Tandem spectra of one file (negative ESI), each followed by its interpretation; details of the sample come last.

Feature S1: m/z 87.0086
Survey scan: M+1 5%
87.0086 [100][precursor]  43.0189 [5][C2H3O- (CO2 lost)]  41.0032 [2][C2HO- (CH2O2 lost)]  59.0138 [1][C2H3O2- (CO lost)]
Interpretation: The ion is C3H3O3-. Possibly formed in the source. tR 3.5 min. CE 30.

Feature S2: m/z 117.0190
73.0294 [100][C3H5O2- (CO2 lost)]  117.0192 [84][precursor]  99.0087 [11][C4H3O3- (H2O lost)]  59.0138 [5][C2H3O2- (C2H2O2 lost)]  71.0503 [5]
Interpretation: The ion is C4H5O4-. tR 3.4 min. CE 30.

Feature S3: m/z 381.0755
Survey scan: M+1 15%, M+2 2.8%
255.1134 [100][C15H15N2O2-]  79.9572 [19]  80.9651 [14][HO3S-]  212.1075 [5][C14H14NO-]  240.0897 [4]  301.1186 [3]
Interpretation: Formula only (level 4): C16H18N2O7S, [M-H]-. tR 3.5 min. CE 30.

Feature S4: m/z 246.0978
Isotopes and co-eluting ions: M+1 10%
210.0766 [100][C10H12NO4- (2 H2O lost)]  130.0871 [76][C6H12NO2-]  228.0878 [29][C10H14NO5- (H2O lost)]  184.0979 [27][C9H14NO3- (CH2O3 lost)]  109.0169 [26][C5H3NO2-•]  140.1081 [20][C8H14NO-]  166.0873 [14][C9H12NO2- (CH4O4 lost)]  79.9575 [12]  172.0976 [11][C8H14NO3- (C2H2O3 lost)]  72.9931 [8][C2HO3-]
Interpretation: Likely formula C10H17NO6 ([M-H]-, ion C10H16NO6-). Class: Carboxylic acids and derivatives. tR 3.4 min. CE 30.
Structure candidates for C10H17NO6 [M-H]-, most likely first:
  CCC(C)C(NC(=O)CC(O)C(=O)O)C(=O)O (23%)
  CCC(C)C(NC(=O)C(O)CC(=O)O)C(=O)O (in silico) (5%)
  something else (72%)

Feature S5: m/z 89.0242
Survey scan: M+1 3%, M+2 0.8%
89.0242 [100][precursor]  43.0189 [12][C2H3O- (CH2O2 lost)]  59.0137 [3][C2H3O2- (CH2O lost)]  41.0032 [1][C2HO- (CH4O2 lost)]  71.0137 [1][C3H3O2- (H2O lost)]  87.0086 [1]  60.9929 [1][CHO3- (C2H4 lost)]
Interpretation: The ion is C3H5O3-. Possibly formed in the source. tR 3.3 min. CE 30.

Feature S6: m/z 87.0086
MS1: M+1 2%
87.0086 [100][precursor]  43.0189 [5][C2H3O- (CO2 lost)]  41.0032 [2][C2HO- (CH2O2 lost)]  59.0137 [1][C2H3O2- (CO lost)]
Interpretation: The ion is C3H3O3-. tR 3.4 min. CE 30.

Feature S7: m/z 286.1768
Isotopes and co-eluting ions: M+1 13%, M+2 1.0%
286.1764 [100][precursor]  130.0871 [45][C6H12NO2-]  242.1869 [40][C12H24N3O2- (CO2 lost)]  116.0715 [38][C5H10NO2-]  185.1655 [16][C10H21N2O-]  169.0979 [14][C8H13N2O2-]  155.0824 [9][C7H11N2O2-]  73.0406 [4][C2H5N2O-]  80.9650 [3]  229.1552 [3][C11H21N2O3- (C2H3NO lost)]
Interpretation: Likely formula C13H25N3O4 ([M-H]-, ion C13H24N3O4-). tR 3.4 min. CE 30.
Structure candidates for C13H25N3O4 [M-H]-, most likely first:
  Gly-Ile-Val, CCC(C)C(NC(=O)CN)C(=O)NC(C(=O)O)C(C)C (7%)
  Gly-Leu-Val, CC(C)CC(NC(=O)CN)C(=O)NC(C(=O)O)C(C)C (4%)
  something else (89%)

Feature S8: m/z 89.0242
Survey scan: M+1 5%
89.0242 [100][precursor]  43.0189 [15][C2H3O- (CH2O2 lost)]  59.0138 [3][C2H3O2- (CH2O lost)]  41.0032 [2][C2HO- (CH4O2 lost)]  71.0138 [1][C3H3O2- (H2O lost)]
Interpretation: The ion is C3H5O3-. tR 3.7 min. CE 30.

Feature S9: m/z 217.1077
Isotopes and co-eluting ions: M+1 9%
143.0711 [100][C7H11O3- (C3H6O2 lost)]  157.0867 [66][C8H13O3- (C2H4O2 lost)]  217.1078 [62][precursor]  155.1075 [34][C9H15O2- (CH2O3 lost)]  73.0294 [14][C3H5O2-]  79.9573 [9]  80.9650 [9]  59.0138 [8][C2H3O2-]  199.0971 [6][C10H15O4- (H2O lost)]  82.9609 [4]
Interpretation: The ion is C10H17O5-. tR 3.6 min. CE 30.

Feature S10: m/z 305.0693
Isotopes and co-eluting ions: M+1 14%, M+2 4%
305.0691 [100][precursor]  96.9599 [44][HO4S-]  225.1127 [38][C12H17O4- (SO3 lost)]  59.0137 [6][C2H3O2-]  80.9652 [3][HO3S-]  79.9569 [1]
Interpretation: Likely formula C12H18O7S ([M-H]-, ion C12H17O7S-). tR 3.4 min. CE 30.
Structure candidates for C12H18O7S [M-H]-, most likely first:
  Sulfo jasmonate, O=C(O)CC1CCC(=O)C1CC=CCCOS(=O)(=O)O (30%)
  CC(C=CCC1C(=O)CCC1CC(=O)O)OS(=O)(=O)O (7%)
  something else (63%)

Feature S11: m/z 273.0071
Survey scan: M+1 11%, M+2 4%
193.0500 [100][C10H9O4- (SO3 lost)]  273.0068 [5][precursor]  149.0605 [5][C9H9O2-]  178.0268 [4]  96.9599 [4]
Interpretation: Likely formula C10H10O7S ([M-H]-, ion C10H9O7S-). Class: Cinnamic acids and derivatives. tR 3.4 min. CE 30.
Structure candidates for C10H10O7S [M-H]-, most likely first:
  ferulic acid 4-sulfate, COc1cc(C=CC(=O)O)ccc1OS(=O)(=O)O (48%)
  Isoferulic acid 3-sulfate, COc1ccc(C=CC(=O)O)cc1OS(=O)(=O)O (9%)
  something else (43%)

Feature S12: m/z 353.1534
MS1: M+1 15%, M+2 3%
266.1216 [100][C14H20NO2S- (C3H5NO2 lost)]  232.1339 [58][C14H18NO2-]  120.0122 [49][C3H6NO2S-]  80.9651 [14][HO3S-]  86.0247 [9][C3H4NO2-]  96.9602 [7][HO4S-]  295.1407 [6]  79.9572 [4]  61.9882 [4]  267.2738 [4]
Interpretation: Level 4: C17H26N2O4S | [M-H]-. tR 3.4 min. CE 30.

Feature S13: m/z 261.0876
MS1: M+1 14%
116.0351 [100][C4H6NO3-]  74.0247 [78][C2H4NO2-]  261.0863 [32][precursor]  132.0455 [31][C8H6NO-]  179.0347 [25][C9H7O4- (C4H6N2 lost)]  91.0553 [24][C7H7-]  114.0562 [17][C5H8NO2-]  201.0666 [16][C11H9N2O2- (C2H4O2 lost)]  72.0454 [15][C3H6NO-]  128.0352 [15][C5H6NO3-]
Interpretation: The ion is C13H13N2O4-. tR 3.4 min. CE 30.

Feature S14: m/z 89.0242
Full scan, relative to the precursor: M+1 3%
89.0242 [100][precursor]  43.0189 [13][C2H3O- (CH2O2 lost)]  59.0137 [3][C2H3O2- (CH2O lost)]  41.0032 [2][C2HO- (CH4O2 lost)]  71.0138 [1][C3H3O2- (H2O lost)]  87.0087 [1]
Interpretation: The ion is C3H5O3-. Possibly formed in the source. tR 3.6 min. CE 30.

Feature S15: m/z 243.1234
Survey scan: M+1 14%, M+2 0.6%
243.1233 [100][precursor]  181.1229 [21][C11H17O2- (CH2O3 lost)]  181.0873 [10][C10H13O3- (C2H6O2 lost)]  204.0260 [7]  225.1127 [7][C12H17O4- (H2O lost)]  163.1124 [7][C11H15O- (CH4O4 lost)]  80.9650 [6]  79.9573 [4]  199.1113 [1]  199.1340 [1]
Interpretation: Likely formula C12H20O5 ([M-H]-, ion C12H19O5-). tR 3.7 min. CE 30.

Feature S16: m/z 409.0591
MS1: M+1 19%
409.0586 [100][precursor]  329.1023 [36][C18H17O6- (SO3 lost)]  80.9650 [3][HO3S-]  152.9953 [3]  345.0112 [2]  201.9423 [2]  329.0230 [1]  345.0981 [1]
Interpretation: Likely formula C18H18O9S ([M-H]-, ion C18H17O9S-). tR 3.5 min. CE 30.

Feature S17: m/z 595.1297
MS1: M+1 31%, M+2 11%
85.0294 [100][C4H5O2-]  129.0191 [48][C5H5O4-]  223.0608 [27][C11H11O5-]  147.0296 [26][C5H7O5-]  197.0450 [25][C9H9O5-]  191.0192 [16][C6H7O7-]  111.0086 [12][C5H3O3-]  173.0091 [10][C6H5O6-]  265.0715 [10][C13H13O6-]  327.0714 [6][C14H15O9-]
Interpretation: Likely formula C26H28O16 ([M-H]-, ion C26H27O16-). Class: Organooxygen compounds. tR 3.6 min. CE 30.
Structure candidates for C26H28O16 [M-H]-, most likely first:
  COc1cc(C=CC(=O)OC(C(=O)O)C(O)C(O)C(OC(=O)c2cc(OC)c(O)c(OC)c2)C(=O)O)cc(OC)c1O (in silico) (12%)
  something else (88%)

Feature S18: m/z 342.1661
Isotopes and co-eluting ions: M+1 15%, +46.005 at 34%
114.0558 [100][C5H8NO2-]  342.1660 [56][precursor]  306.1446 [54][C15H20N3O4- (2 H2O lost)]  227.1391 [39][C11H19N2O3-]  168.0661 [31][C8H10NO3-]  227.1036 [31][C10H15N2O4-]  324.1555 [24][C15H22N3O5- (H2O lost)]  268.1656 [18][C13H22N3O3- (C2H2O3 lost)]  211.1078 [18][C10H15N2O3-]  134.0247 [14][C7H4NO2-]
Interpretation: Likely formula C15H25N3O6 ([M-H]-, ion C15H24N3O6-). Class: Carboxylic acids and derivatives. tR 3.3 min. CE 30.

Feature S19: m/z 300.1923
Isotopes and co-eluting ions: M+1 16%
300.1913 [100][precursor]  130.0871 [97][C6H12NO2-]  256.2021 [45][C13H26N3O2- (CO2 lost)]  169.0979 [30][C8H13N2O2-]  80.9651 [20]  199.1815 [13][C11H23N2O-]  219.0694 [13]  79.9574 [9]  143.1188 [7][C7H15N2O-]  228.1436 [6]
Interpretation: The ion is C14H26N3O4-. tR 3.6 min. CE 30.

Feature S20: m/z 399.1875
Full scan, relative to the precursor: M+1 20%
364.1503 [100][C17H22N3O6- (H2O + NH3 lost)]  114.0558 [55][C5H8NO2-]  319.1293 [43][C16H19N2O5- (CH8N2O2 lost)]  381.1764 [35][C17H25N4O6- (H2O lost)]  227.1396 [23][C11H19N2O3-]  284.1606 [22][C13H22N3O4-]  131.0460 [21][C4H7N2O3-]  399.1931 [19]  320.1642 [15]  113.0354 [14][C4H5N2O2-]
Interpretation: Likely formula C17H28N4O7 ([M-H]-, ion C17H27N4O7-). Class: Polypeptides. tR 3.3 min. CE 30.
Structure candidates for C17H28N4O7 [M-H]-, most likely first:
  CCC(C)C(NC(=O)CNC(=O)C(N)CC(=O)O)C(=O)N1CCCC1C(=O)O (in silico) (9%)
  CC(C)CC(NC(=O)CNC(=O)C(N)CC(=O)O)C(=O)N1CCCC1C(=O)O (in silico) (7%)
  something else (84%)

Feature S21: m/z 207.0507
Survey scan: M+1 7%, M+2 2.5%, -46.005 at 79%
161.0452 [100][C6H9O5- (CH2O2 lost)]  73.0294 [45][C3H5O2-]  101.9408 [22]  162.9826 [20]  59.0137 [18][C2H3O2-]  145.9306 [18]  117.9357 [16]  133.0504 [16][C5H9O4- (C2H2O3 lost)]  79.9572 [12]  80.9651 [10]
Interpretation: The ion is C7H11O7-. tR 3.3 min. CE 30.

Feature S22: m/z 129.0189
85.0294 [100][C4H5O2- (CO2 lost)]  129.0194 [52][precursor]  101.0243 [10][C4H5O3- (CO lost)]  44.9981 [8][CHO2- (C4H4O2 lost)]  88.0404 [5]  59.0136 [3]
Interpretation: Likely formula C5H6O4 ([M-H]-, ion C5H5O4-). tR 3.4 min. CE 30.
Structure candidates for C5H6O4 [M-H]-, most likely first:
  Citraconic acid, CC(=CC(=O)O)C(=O)O (34%)
  2-methyl-3,4-dioxobutanoic acid, CC(C(=O)O)C(=O)C=O (7%)
  O=C1CCC(C(=O)O)O1 (4%)
  2,5-dioxopentanoic acid, O=CCCC(=O)C(=O)O (4%)
  something else (51%)

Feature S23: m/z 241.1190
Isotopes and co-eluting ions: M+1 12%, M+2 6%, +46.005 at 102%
197.1294 [100][C10H17N2O2- (CO2 lost)]  241.1190 [88][precursor]  141.1032 [5][C7H13N2O-]  79.9574 [4]  112.0402 [4]  130.0872 [3]  82.0299 [3]
Interpretation: The ion is C11H17N2O4-. Class: Carboxylic acids and derivatives. tR 3.5 min. CE 30.

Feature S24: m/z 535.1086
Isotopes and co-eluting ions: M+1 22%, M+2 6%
85.0294 [100][C4H5O2-]  129.0191 [55][C5H5O4-]  193.0506 [30][C10H9O4-]  147.0297 [27][C5H7O5-]  167.0345 [25][C8H7O4-]  191.0192 [19][C6H7O7-]  329.1391 [15]  111.0081 [15][C5H3O3-]  235.0612 [11][C12H11O5-]  173.0092 [11][C6H5O6-]
Interpretation: Likely formula C24H24O14 ([M-H]-, ion C24H23O14-). Class: Organooxygen compounds. tR 3.6 min. CE 30.
Structure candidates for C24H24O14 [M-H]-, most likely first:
  COc1cc(C=CC(=O)OC(C(=O)O)C(O)C(O)C(OC(=O)c2ccc(O)c(OC)c2)C(=O)O)ccc1O (in silico) (6%)
  COc1cc(C=CC(=O)OC(C(O)C(=O)O)C(O)C(OC(=O)c2ccc(O)c(OC)c2)C(=O)O)ccc1O (in silico) (3%)
  COc1cc(C=CC(=O)OC(C(=O)O)C(O)C(OC(=O)c2ccc(O)c(OC)c2)C(O)C(=O)O)ccc1O (in silico) (3%)
  something else (88%)

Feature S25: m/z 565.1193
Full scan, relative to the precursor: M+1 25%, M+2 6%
85.0293 [100][C4H5O2-]  129.0190 [53][C5H5O4-]  193.0507 [27][C10H9O4-]  147.0296 [26][C5H7O5-]  197.0449 [21][C9H9O5-]  191.0192 [14][C6H7O7-]  111.0084 [13][C5H3O3-]  265.0705 [10][C13H13O6-]  173.0096 [9][C6H5O6-]  209.0301 [4][C6H9O8-]
Interpretation: Likely formula C25H26O15 ([M-H]-, ion C25H25O15-). Class: Organooxygen compounds. tR 3.6 min. CE 30.
Structure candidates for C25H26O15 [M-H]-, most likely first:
  COc1cc(C=CC(=O)OC(C(=O)O)C(O)C(O)C(OC(=O)c2cc(OC)c(O)c(OC)c2)C(=O)O)ccc1O (in silico) (9%)
  COc1cc(C=CC(=O)OC(C(O)C(=O)O)C(O)C(OC(=O)c2cc(OC)c(O)c(OC)c2)C(=O)O)ccc1O (in silico) (4%)
  COc1cc(C=CC(=O)OC(C(OC(=O)c2cc(OC)c(O)c(OC)c2)C(=O)O)C(O)C(O)C(=O)O)ccc1O (in silico) (3%)
  something else (84%)

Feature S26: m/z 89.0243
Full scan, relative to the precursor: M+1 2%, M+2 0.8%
89.0242 [100][precursor]  43.0189 [12][C2H3O- (CH2O2 lost)]  59.0137 [3][C2H3O2- (CH2O lost)]  41.0033 [2][C2HO- (CH4O2 lost)]  71.0137 [1][C3H3O2- (H2O lost)]  60.9931 [1][CHO3- (C2H4 lost)]
Interpretation: The ion is C3H5O3-. Possibly formed in the source. tR 3.4 min. CE 30.

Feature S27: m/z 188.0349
188.0351 [100][precursor]  160.0401 [45][C9H6NO2- (CO lost)]  144.0453 [25][C9H6NO- (CO2 lost)]  162.0556 [20]  178.0512 [8]  141.8679 [7]  132.0451 [6][C8H6NO- (C2O2 lost)]  160.8931 [2]  145.0288 [2][C9H5O2- (HNCO lost)]  100.9532 [2]
Interpretation: The ion is C10H6NO3-. tR 3.4 min. CE 30.

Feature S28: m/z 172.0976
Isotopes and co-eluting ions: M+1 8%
130.0871 [100][C6H12NO2- (C2H2O lost)]  172.0976 [51][precursor]  128.1080 [10][C7H14NO- (CO2 lost)]
Interpretation: The ion is C8H14NO3-. Class: Carboxylic acids and derivatives. Possibly formed in the source. tR 3.6 min. CE 30.

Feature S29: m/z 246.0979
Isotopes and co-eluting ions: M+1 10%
130.0872 [100][C6H12NO2-]  210.0768 [94][C10H12NO4- (2 H2O lost)]  166.0869 [32][C9H12NO2- (CH4O4 lost)]  109.0166 [18][C5H3NO2-•]  184.0978 [16][C9H14NO3- (CH2O3 lost)]  228.0864 [14][C10H14NO5- (H2O lost)]  140.1077 [13][C8H14NO-]  142.0873 [12][C7H12NO2-]  80.9653 [10]  79.9573 [9]
Interpretation: Likely formula C10H17NO6 ([M-H]-, ion C10H16NO6-). Class: Carboxylic acids and derivatives. tR 3.6 min. CE 30.
Structure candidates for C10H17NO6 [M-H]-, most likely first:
  CCC(C)C(NC(=O)CC(O)C(=O)O)C(=O)O (23%)
  CCC(C)C(NC(=O)C(O)CC(=O)O)C(=O)O (in silico) (5%)
  something else (72%)

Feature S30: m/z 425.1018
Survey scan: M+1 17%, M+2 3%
343.1288 [100][C18H19N2O5- (H2O3S lost)]  80.9650 [84][HO3S-]  325.1185 [54][C18H17N2O4- (H4O4S lost)]  393.0755 [39][C17H17N2O7S- (CH4O lost)]  329.1143 [38][C17H17N2O5- (CH4O3S lost)]  425.1001 [29][precursor]  313.1185 [16][C17H17N2O4-]  203.0585 [16][C11H9NO3-•]  285.0312 [12][C11H11NO6S-•]  79.9573 [11]
Interpretation: Likely formula C18H22N2O8S ([M-H]-, ion C18H21N2O8S-). tR 3.5 min. CE 30.

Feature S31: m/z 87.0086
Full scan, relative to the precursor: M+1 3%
87.0086 [100][precursor]  43.0189 [9][C2H3O- (CO2 lost)]  41.0032 [1][C2HO- (CH2O2 lost)]  62.8950 [1]  59.9651 [1]
Interpretation: The ion is C3H3O3-. tR 3.6 min. CE 30.

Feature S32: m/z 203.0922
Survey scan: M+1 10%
143.0710 [100][C7H11O3- (C2H4O2 lost)]  141.0918 [50][C8H13O2- (CH2O3 lost)]  203.0924 [43][precursor]  59.0137 [21][C2H3O2-]  185.0816 [13][C9H13O4- (H2O lost)]  129.0554 [8][C6H9O3- (C3H6O2 lost)]
Interpretation: The ion is C9H15O5-. Class: Hydroxy acids and derivatives. tR 3.4 min. CE 30.

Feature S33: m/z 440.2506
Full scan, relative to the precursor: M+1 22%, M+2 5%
130.0620 [100][C4H8N3O2-]  114.0559 [61][C5H8NO2-]  131.0660 [17]  115.0595 [15]  397.2642 [14]  440.2503 [14][precursor]  227.1404 [9][C11H19N2O3-]  397.2052 [7]  396.2616 [6][C19H34N5O4- (CO2 lost)]  80.9652 [6]
Interpretation: Likely formula C20H35N5O6 ([M-H]-, ion C20H34N5O6-). Class: Polypeptides. tR 3.5 min. CE 30.

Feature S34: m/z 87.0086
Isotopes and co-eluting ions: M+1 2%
87.0086 [100][precursor]  43.0189 [5][C2H3O- (CO2 lost)]  41.0032 [2][C2HO- (CH2O2 lost)]  59.0137 [1][C2H3O2- (CO lost)]
Interpretation: The ion is C3H3O3-. Possibly formed in the source. tR 3.3 min. CE 30.

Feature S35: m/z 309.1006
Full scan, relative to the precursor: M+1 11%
309.1008 [100][precursor]  209.1179 [70][C12H17O3- (H4O4S lost)]  227.1286 [64][C12H19O4- (H2O3S lost)]  80.9651 [51][HO3S-]  291.0906 [12][C12H19O6S- (H2O lost)]  96.9600 [9][HO4S-]  79.9572 [8]  129.0192 [5][C5H5O4-]  124.0072 [5]  172.0621 [4]
Interpretation: The ion is C12H21O7S-. tR 3.4 min. CE 30.

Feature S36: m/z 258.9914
179.0346 [100][C9H7O4- (SO3 lost)]  229.1191 [28]  130.0871 [17]  128.0351 [15]  258.9919 [14][precursor]  143.1193 [7]  215.1278 [7]  135.0452 [6][C8H7O2-]  96.9598 [5][HO4S-]  215.0832 [4]
Interpretation: Likely formula C9H8O7S ([M-H]-, ion C9H7O7S-). tR 3.4 min. CE 30.

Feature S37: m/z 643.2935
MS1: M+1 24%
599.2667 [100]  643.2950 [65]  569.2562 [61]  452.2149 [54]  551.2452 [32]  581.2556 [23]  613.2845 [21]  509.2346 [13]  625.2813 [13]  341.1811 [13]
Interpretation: No confident match or formula. tR 3.3 min. CE 30.

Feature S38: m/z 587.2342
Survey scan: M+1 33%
443.1912 [100][C21H31O10-]  485.2019 [76][C23H33O11-]  525.2318 [14][C26H37O11- (CH2O3 lost)]  101.0243 [9][C4H5O3-]  89.0245 [7][C3H5O3-]  119.0347 [5][C4H7O4-]  425.1809 [5][C21H29O9-]  80.9652 [5]  113.0246 [5][C5H5O3-]  71.0140 [5][C3H3O2-]
Interpretation: Likely formula C27H40O14 ([M-H]-, ion C27H39O14-). Class: Saccharolipids. tR 3.5 min. CE 30.

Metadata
Source: Mus musculus
MS platform: Thermo Orbitrap Exploris 120
Preparation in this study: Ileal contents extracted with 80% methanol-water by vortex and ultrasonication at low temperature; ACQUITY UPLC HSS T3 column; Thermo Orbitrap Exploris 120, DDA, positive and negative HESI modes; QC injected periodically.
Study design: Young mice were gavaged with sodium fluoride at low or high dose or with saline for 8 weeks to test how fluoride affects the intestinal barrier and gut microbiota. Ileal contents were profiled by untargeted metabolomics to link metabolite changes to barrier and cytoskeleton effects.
Treatment: saline control (gavage)
Strain: C57BL/6J
Extract: 80% methanol-water
Time: 8 weeks
Material: ileal contents
Dose: 0 mg/kg
Title: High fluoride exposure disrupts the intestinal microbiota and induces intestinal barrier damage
